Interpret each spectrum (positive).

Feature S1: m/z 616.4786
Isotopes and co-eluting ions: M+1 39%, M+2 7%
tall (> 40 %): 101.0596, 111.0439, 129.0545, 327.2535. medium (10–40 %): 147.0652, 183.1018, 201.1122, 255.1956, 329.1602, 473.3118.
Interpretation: C34H66NO8+; most likely C34H62O8 as [M+NH4]+. No structure assigned. Class: Fatty Acyls. Estimated probability 0.95. Eluted at 50 s. Collision energy 35.
Fragment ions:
473.3118: C25H45O8+
329.1602: C16H25O7+
327.2535: C19H35O4+
255.1956: C15H27O3+
201.1122: C10H17O4+
183.1018: C10H15O3+
147.0652: C6H11O4+
129.0545: C6H9O3+
111.0439: C6H7O2+
101.0596: C5H9O2+

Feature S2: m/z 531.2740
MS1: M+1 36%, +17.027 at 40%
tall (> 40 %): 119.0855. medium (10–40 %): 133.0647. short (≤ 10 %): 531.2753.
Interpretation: Precursor ion composition C33H39O6+; no structure assigned. Eluted at 51 s. Collision energy 35.
Fragment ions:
531.2753: precursor
133.0647: C9H9O+
119.0855: C9H11+

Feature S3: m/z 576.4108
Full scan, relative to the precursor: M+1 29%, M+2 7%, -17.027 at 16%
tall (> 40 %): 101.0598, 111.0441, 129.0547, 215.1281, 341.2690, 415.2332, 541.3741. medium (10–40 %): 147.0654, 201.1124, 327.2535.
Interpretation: C30H58NO9+; most likely C30H54O9 as [M+NH4]+. No structure assigned. Class: Fatty Acyls. Estimated probability 0.99. Eluted at 52 s. Collision energy 35.
Fragment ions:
541.3741: C30H53O8+
341.2690: C20H37O4+
327.2535: C19H35O4+
215.1281: C11H19O4+
201.1124: C10H17O4+
147.0654: C6H11O4+
129.0547: C6H9O3+
111.0441: C6H7O2+
101.0598: C5H9O2+

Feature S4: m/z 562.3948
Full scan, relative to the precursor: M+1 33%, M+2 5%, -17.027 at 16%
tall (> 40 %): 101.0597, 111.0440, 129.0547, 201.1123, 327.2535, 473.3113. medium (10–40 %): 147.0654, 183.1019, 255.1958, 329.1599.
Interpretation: C29H56NO9+; most likely C29H52O9 as [M+NH4]+. No structure assigned. Estimated probability 0.97. Eluted at 53 s. Collision energy 35.
Fragment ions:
473.3113: C25H45O8+
327.2535: C19H35O4+
255.1958: C15H27O3+
201.1123: C10H17O4+
183.1019: C10H15O3+
147.0654: C6H11O4+
129.0547: C6H9O3+
111.0440: C6H7O2+
101.0597: C5H9O2+

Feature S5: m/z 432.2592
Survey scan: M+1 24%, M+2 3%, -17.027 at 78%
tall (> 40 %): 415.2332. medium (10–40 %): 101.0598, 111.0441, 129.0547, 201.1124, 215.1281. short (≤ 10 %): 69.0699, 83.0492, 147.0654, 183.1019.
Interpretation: C21H38NO8+; most likely C21H34O8 as [M+NH4]+. No structure assigned. Estimated probability 0.98. Eluted at 53 s. Collision energy 35.
Fragment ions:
415.2332: C21H35O8+
215.1281: C11H19O4+
201.1124: C10H17O4+
183.1019: C10H15O3+
147.0654: C6H11O4+
129.0547: C6H9O3+
111.0441: C6H7O2+
101.0598: C5H9O2+
83.0492: C5H7O+
69.0699: C5H9+

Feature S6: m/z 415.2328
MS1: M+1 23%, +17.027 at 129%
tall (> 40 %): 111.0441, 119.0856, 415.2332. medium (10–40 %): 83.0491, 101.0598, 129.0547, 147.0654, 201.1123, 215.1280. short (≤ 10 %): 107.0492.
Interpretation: Composition C21H35O8+; not identified further. Another ion of the same compound would help confirm this. Estimated probability 0.96. May be an in-source fragment of S3. Eluted at 53 s. Collision energy 35.
Fragment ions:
415.2332: precursor
215.1280: C11H19O4+
201.1123: C10H17O4+
147.0654: C6H11O4+
129.0547: C6H9O3+
119.0856: C9H11+
111.0441: C6H7O2+
107.0492: C7H7O+
101.0598: C5H9O2+
83.0491: C5H7O+

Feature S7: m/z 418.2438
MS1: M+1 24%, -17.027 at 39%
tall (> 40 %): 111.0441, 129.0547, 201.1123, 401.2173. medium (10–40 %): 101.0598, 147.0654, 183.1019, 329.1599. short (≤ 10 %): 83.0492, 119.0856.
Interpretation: Composition C20H36NO8+; not identified further. Estimated probability 1.00. Eluted at 54 s. Collision energy 35.
Fragment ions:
401.2173: C20H33O8+
329.1599: C16H25O7+
201.1123: C10H17O4+
183.1019: C10H15O3+
147.0654: C6H11O4+
129.0547: C6H9O3+
119.0856: C9H11+
111.0441: C6H7O2+
101.0598: C5H9O2+
83.0492: C5H7O+

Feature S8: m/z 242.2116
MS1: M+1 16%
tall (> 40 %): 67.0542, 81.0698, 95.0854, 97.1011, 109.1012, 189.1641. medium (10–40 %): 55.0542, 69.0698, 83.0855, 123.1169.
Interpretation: Composition C14H28NO2+; not identified further. Estimated probability 0.99. Eluted at 57 s. Collision energy 35.
Fragment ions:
189.1641: C14H21+
123.1169: C9H15+
109.1012: C8H13+
97.1011: C7H13+
95.0854: C7H11+
83.0855: C6H11+
81.0698: C6H9+
69.0698: C5H9+
67.0542: C5H7+
55.0542: C4H7+

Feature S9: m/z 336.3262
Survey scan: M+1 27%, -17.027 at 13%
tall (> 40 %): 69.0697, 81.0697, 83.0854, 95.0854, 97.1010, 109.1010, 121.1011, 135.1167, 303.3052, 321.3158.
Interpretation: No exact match. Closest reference: FA 22:1 amide ([M+H]+ 338.3417), shifted by -2.0157 (-H2). Likely C22H41NO, observed as [M+H]+. Reads as two fewer hydrogens (one more ring or double bond). Eluted at 58 s. Collision energy 35.
Fragment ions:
135.1167: C10H15+
121.1011: C9H13+
109.1010: C8H13+
97.1010: C7H13+
95.0854: C7H11+
83.0854: C6H11+
81.0697: C6H9+
69.0697: C5H9+

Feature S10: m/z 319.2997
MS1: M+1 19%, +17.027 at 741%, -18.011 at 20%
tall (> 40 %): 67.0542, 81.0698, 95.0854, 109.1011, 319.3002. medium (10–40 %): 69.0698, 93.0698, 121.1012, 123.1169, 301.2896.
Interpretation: Composition C22H39O+; not identified further. Class: Fatty Acyls. Estimated probability 1.00. Eluted at 58 s. Collision energy 35.
Fragment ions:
319.3002: precursor
301.2896: C22H37+
123.1169: C9H15+
121.1012: C9H13+
109.1011: C8H13+
95.0854: C7H11+
93.0698: C7H9+
81.0698: C6H9+
69.0698: C5H9+
67.0542: C5H7+

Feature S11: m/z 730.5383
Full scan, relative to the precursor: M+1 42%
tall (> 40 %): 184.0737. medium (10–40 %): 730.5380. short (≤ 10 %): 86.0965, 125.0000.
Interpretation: Composition C40H77NO8P+; not identified further. Estimated probability 1.00. Eluted at 64 s. Collision energy 35.
Fragment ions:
730.5380: precursor
184.0737: C5H15NO4P+
125.0000: C2H6O4P+
86.0965: C5H12N+

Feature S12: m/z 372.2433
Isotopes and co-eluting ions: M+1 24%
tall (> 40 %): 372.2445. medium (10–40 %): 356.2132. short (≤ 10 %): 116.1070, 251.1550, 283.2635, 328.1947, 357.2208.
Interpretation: Composition C25H30N3+; not identified further. Class: Benzene and substituted derivatives. Estimated probability 1.00. Eluted at 66 s. Collision energy 35.
Fragment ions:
372.2445: precursor
357.2208: C24H27N3+•
356.2132: C24H26N3+
251.1550: C17H19N2+

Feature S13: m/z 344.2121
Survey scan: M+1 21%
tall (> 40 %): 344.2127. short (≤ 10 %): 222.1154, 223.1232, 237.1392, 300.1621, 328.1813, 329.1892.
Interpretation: Composition C23H26N3+; not identified further. Estimated probability 1.00. Eluted at 177 s. Collision energy 35.
Fragment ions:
344.2127: precursor
329.1892: C22H23N3+•
328.1813: C22H22N3+
237.1392: C16H17N2+
223.1232: C15H15N2+

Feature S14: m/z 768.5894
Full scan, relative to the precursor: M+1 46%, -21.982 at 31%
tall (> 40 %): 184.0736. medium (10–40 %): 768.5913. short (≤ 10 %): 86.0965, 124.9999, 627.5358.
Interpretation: Lipid PC O-36:4 (C44H82NO7P, [M+H]+); chains and positions are not fixed. Estimated probability 0.98. Eluted at 244 s. Collision energy 35.
Fragment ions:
768.5913: precursor
627.5358: C41H71O4+
184.0736: C5H15NO4P+
124.9999: C2H6O4P+
86.0965: C5H12N+

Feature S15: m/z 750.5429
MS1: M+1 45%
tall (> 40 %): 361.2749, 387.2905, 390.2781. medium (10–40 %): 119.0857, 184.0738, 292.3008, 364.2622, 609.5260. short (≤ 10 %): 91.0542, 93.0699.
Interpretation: Composition C43H77NO7P+; not identified further. Class: Glycerophospholipids. Estimated probability 1.00. Eluted at 257 s. Collision energy 35.
Fragment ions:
609.5260: C41H69O3+
390.2781: C27H36NO+
387.2905: C25H39O3+
364.2622: C18H39NO4P+
292.3008: C20H38N+
184.0738: C5H15NO4P+
119.0857: C9H11+
93.0699: C7H9+
91.0542: C7H7+

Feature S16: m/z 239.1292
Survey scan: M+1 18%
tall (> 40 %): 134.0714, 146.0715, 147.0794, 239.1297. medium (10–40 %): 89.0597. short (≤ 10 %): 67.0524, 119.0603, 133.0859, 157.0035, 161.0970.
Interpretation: C14H15N4+; most likely C14H14N4 as [M+H]+. No structure assigned. Estimated probability 0.95. Eluted at 277 s. Collision energy 35.
Fragment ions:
239.1297: precursor
147.0794: C8H9N3+•
146.0715: C8H8N3+
134.0714: C7H8N3+
119.0603: C7H7N2+

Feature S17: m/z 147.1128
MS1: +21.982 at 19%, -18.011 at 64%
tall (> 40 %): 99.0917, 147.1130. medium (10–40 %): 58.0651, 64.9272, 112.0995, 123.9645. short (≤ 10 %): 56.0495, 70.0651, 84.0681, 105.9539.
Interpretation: Composition C6H15N2O2+; not identified further. Estimated probability 1.00. Eluted at 278 s. Collision energy 35.
Fragment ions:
147.1130: precursor
99.0917: C5H11N2+
70.0651: C4H8N+
58.0651: C3H8N+
56.0495: C3H6N+

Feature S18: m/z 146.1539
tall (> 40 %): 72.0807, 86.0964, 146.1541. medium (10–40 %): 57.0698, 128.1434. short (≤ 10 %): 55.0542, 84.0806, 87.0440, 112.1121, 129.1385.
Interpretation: Composition C8H20NO+; not identified further. Estimated probability 1.00. Eluted at 290 s. Collision energy 35.
Fragment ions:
146.1541: precursor
128.1434: C8H18N+
112.1121: C7H14N+
86.0964: C5H12N+
84.0806: C5H10N+
72.0807: C4H10N+
57.0698: C4H9+
55.0542: C4H7+

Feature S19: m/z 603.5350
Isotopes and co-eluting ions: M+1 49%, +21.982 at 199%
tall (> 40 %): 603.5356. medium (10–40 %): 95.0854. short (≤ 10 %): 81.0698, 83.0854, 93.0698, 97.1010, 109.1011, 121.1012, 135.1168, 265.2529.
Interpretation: Composition C39H71O4+; not identified further. Class: Glycerolipids. Estimated probability 1.00. Eluted at 297 s. Collision energy 35.
Fragment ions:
603.5356: precursor
265.2529: C18H33O+
135.1168: C10H15+
121.1012: C9H13+
109.1011: C8H13+
97.1010: C7H13+
95.0854: C7H11+
93.0698: C7H9+
83.0854: C6H11+
81.0698: C6H9+

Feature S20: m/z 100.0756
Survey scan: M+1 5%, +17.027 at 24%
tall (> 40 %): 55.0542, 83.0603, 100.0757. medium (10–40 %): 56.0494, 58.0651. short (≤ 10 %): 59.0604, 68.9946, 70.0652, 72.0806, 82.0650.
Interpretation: Composition C5H10NO+; not identified further. Estimated probability 1.00. Eluted at 315 s. Collision energy 35.
Fragment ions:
100.0757: precursor
82.0650: C5H8N+
72.0806: C4H10N+
70.0652: C4H8N+
58.0651: C3H8N+
56.0494: C3H6N+
55.0542: C4H7+

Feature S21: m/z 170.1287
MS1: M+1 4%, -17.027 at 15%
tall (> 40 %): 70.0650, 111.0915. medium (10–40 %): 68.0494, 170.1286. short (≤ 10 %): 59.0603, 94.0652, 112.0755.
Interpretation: Composition C8H16N3O+; not identified further. Estimated probability 1.00. Eluted at 316 s. Collision energy 35.
Fragment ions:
170.1286: precursor
112.0755: C6H10NO+
111.0915: C6H11N2+
70.0650: C4H8N+
68.0494: C4H6N+
59.0603: C2H7N2+

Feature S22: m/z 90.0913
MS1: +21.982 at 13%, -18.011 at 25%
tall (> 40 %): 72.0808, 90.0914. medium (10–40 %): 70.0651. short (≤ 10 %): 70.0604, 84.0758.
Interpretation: C4H12NO+; most likely C4H11NO as [M+H]+. No structure assigned. Estimated probability 0.97. Eluted at 348 s. Collision energy 35.
Candidates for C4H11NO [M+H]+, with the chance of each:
Dimethylethanolamine, CN(C)CCO (0.21)
something else (0.79)
Fragment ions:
90.0914: precursor
72.0808: C4H10N+

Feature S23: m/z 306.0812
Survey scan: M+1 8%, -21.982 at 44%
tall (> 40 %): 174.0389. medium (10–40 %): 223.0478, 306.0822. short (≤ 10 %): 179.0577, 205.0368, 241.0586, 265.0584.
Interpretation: C10H13N5NaO5+; most likely C10H13N5O5 as [M+Na]+. No structure assigned. Class: Purine nucleosides. Another ion of the same compound would help confirm this. Estimated probability 0.93. Eluted at 365 s. Collision energy 35.
Fragment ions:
306.0822: precursor
174.0389: C5H5N5NaO+

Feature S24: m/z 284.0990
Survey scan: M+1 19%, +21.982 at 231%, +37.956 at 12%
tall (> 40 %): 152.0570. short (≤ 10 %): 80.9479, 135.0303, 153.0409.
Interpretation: C10H14N5O5+; most likely C10H13N5O5 as [M+H]+. No structure assigned. Class: Purine nucleosides. Estimated probability 1.00. Eluted at 371 s. Collision energy 35.
Candidates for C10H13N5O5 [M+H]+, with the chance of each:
Guanosine, Nc1nc2c(ncn2C2OC(CO)C(O)C2O)c(=O)[nH]1 (0.35)
something else (0.65)
Fragment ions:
153.0409: C5H5N4O2+
152.0570: C5H6N5O+

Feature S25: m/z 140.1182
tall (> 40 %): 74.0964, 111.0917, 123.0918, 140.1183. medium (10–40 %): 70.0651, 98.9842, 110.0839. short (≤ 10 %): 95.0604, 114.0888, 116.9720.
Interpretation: C7H14N3+; most likely C7H13N3 as [M+H]+. No structure assigned. Estimated probability 0.94. Eluted at 383 s. Collision energy 35.
Candidates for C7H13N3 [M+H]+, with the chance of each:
2-(5-ethyl-1H-imidazol-2-yl)ethanamine, CCc1cnc(CCN)[nH]1 (0.07)
2-(1,5-dimethylimidazol-2-yl)ethanamine, Cc1cnc(CCN)n1C (0.06)
2-(1-ethylimidazol-4-yl)ethanamine, CCn1cnc(CCN)c1 (0.04)
something else (0.83)
Fragment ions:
140.1183: precursor
123.0918: C7H11N2+
111.0917: C6H11N2+
95.0604: C5H7N2+
74.0964: C4H12N+
70.0651: C4H8N+

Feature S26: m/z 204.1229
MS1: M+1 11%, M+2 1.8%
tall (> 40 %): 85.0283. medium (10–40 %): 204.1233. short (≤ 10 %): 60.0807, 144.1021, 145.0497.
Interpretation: Putatively Acetylcarnitine (C9H17NO4, [M+H]+): C[N+](C)(C)CC(CC(=O)[O-])OC(C)=O. Eluted at 403 s. Collision energy 35.
Fragment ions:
204.1233: precursor
145.0497: C6H9O4+
144.1021: C7H14NO2+
85.0283: C4H5O2+ acylcarnitine marker
60.0807: C3H10N+ protonated trimethylamine

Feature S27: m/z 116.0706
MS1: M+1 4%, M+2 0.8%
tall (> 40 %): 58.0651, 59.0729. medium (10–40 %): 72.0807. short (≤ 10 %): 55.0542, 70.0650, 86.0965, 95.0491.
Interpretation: Composition C5H10NO2+; not identified further. Estimated probability 1.00. Eluted at 415 s. Collision energy 35.
Candidates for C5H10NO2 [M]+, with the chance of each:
C[N+](C)(C)C(=O)C=O (in silico) (0.09)
C[N+](C)(C)C1OC1=O (in silico) (0.03)
something else (0.88)
Fragment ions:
72.0807: C4H10N+
70.0650: C4H8N+
58.0651: C3H8N+
55.0542: C4H7+

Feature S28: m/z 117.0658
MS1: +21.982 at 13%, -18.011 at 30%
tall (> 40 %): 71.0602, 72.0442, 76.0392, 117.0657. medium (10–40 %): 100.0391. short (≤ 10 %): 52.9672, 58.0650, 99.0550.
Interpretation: Composition C4H9N2O2+; not identified further. Class: Carboxylic acids and derivatives. Estimated probability 1.00. Eluted at 441 s. Collision energy 35.
Fragment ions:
117.0657: precursor
100.0391: C4H6NO2+
99.0550: C4H7N2O+
76.0392: C2H6NO2+
72.0442: C3H6NO+
71.0602: C3H7N2+
58.0650: C3H8N+

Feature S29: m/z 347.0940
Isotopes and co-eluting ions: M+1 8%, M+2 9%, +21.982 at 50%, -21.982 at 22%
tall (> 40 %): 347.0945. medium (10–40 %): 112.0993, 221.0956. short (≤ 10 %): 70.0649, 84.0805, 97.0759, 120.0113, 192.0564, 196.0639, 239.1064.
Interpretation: C10H23N2O7S2+; most likely C10H22N2O7S2 as [M+H]+. No structure assigned. Class: Diazinanes. Estimated probability 0.97. Eluted at 474 s. Collision energy 35.
Candidates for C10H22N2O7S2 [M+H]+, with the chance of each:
O=S(=O)(O)CCOCCN1CCN(CCS(=O)(=O)O)CC1 (in silico) (0.21)
O=S(=O)(O)CCOS(=O)(=O)CCN1CCN(CCO)CC1 (0.05)
something else (0.74)
Fragment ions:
347.0945: precursor
239.1064: C8H19N2O4S+
221.0956: C8H17N2O3S+
196.0639: C6H14NO4S+
120.0113: C3H6NO2S+
97.0759: C5H9N2+
84.0805: C5H10N+
70.0649: C4H8N+

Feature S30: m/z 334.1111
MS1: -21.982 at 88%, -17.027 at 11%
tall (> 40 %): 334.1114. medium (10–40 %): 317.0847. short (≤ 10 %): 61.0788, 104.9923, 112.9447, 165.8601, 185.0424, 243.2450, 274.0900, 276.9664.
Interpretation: Composition C11H21NNaO9+; not identified further. Another ion of the same compound would help confirm this. Estimated probability 0.96. Eluted at 482 s. Collision energy 35.
Fragment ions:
334.1114: precursor
317.0847: C11H18NaO9+
274.0900: C9H17NNaO7+
185.0424: C6H10NaO5+

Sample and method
Species: Homo sapiens
Acquired on: Thermo Orbitrap Fusion Lumos Tribrid
Sample: clinical group: leukemia; material: pre-infusion CD19 CAR-T cells; method: HILIC positive mode; outcome: Long term responders; sample source: CAR-T cells
Dataset: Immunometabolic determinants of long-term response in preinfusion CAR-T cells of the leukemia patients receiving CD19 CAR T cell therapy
